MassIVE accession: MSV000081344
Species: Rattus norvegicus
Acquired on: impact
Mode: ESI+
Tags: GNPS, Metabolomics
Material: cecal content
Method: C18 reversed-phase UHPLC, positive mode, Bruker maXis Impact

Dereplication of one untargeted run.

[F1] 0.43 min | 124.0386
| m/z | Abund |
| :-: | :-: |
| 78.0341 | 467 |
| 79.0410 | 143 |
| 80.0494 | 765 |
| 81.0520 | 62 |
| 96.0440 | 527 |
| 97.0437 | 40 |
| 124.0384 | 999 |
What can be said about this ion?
The ion is C6H6NO2+.
Assigned peaks: 78.0341 = C5H4N+ | 79.0410 = C5H5N+• | 80.0494 = C5H6N+ | 96.0440 = C5H6NO+ | 124.0384 = precursor

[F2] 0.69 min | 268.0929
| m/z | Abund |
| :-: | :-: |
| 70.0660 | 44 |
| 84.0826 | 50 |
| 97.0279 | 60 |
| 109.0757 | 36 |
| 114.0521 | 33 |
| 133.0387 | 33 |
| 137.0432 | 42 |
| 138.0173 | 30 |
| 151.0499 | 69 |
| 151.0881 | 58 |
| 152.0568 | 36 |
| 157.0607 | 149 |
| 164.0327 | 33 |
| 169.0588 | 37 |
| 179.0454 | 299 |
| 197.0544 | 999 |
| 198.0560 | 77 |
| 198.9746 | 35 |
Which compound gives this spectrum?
The ion is C11H14N3O5+.
Assigned peaks: 97.0279 = C5H5O2+ | 137.0432 = C4H9O5+ | 151.0499 = C7H7N2O2+ | 157.0607 = C6H9N2O3+ | 179.0454 = C8H7N2O3+ | 197.0544 = C8H9N2O4+

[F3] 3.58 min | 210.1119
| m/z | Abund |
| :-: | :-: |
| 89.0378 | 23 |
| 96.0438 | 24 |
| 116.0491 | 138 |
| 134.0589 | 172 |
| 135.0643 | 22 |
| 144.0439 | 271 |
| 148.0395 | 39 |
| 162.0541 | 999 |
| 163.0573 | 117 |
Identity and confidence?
The ion is C11H16NO3+.
Assigned peaks: 116.0491 = C8H6N+ | 134.0589 = C8H8NO+ | 144.0439 = C9H6NO+ | 162.0541 = C9H8NO2+

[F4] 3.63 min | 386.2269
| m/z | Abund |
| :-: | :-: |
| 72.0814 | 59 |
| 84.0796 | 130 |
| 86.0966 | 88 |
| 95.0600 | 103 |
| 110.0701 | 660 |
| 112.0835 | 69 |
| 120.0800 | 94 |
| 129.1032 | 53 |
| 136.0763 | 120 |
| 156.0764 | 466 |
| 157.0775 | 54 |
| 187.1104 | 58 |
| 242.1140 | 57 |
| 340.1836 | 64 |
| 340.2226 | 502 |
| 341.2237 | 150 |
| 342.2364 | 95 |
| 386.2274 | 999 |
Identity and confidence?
Tentative composition C18H32N3O6+.
Assigned peaks: 72.0814 = C4H10N+ | 84.0796 = C5H10N+ | 86.0966 = C5H12N+ | 95.0600 = C5H7N2+ | 110.0701 = C5H8N3+ | 120.0800 = C8H10N+ | 156.0764 = C6H10N3O2+ | 187.1104 = C13H15O+ | 340.1836 = C16H26N3O5+ | 340.2226 = C17H30N3O4+ | 342.2364 = C17H32N3O4+ | 386.2274 = precursor

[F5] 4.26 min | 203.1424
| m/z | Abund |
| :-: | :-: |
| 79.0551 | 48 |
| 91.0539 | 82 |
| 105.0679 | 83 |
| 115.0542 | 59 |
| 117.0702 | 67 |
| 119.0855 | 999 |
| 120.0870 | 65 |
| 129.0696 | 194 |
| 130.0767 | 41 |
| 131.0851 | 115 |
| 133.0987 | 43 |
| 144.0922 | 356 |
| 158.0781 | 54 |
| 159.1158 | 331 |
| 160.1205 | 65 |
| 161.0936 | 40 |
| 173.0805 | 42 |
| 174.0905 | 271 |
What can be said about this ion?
The ion is C14H19O+.
Assigned peaks: 91.0539 = C7H7+ | 115.0542 = C9H7+ | 117.0702 = C9H9+ | 119.0855 = C9H11+ | 129.0696 = C10H9+ | 131.0851 = C10H11+ | 144.0922 = C11H12+• | 159.1158 = C12H15+
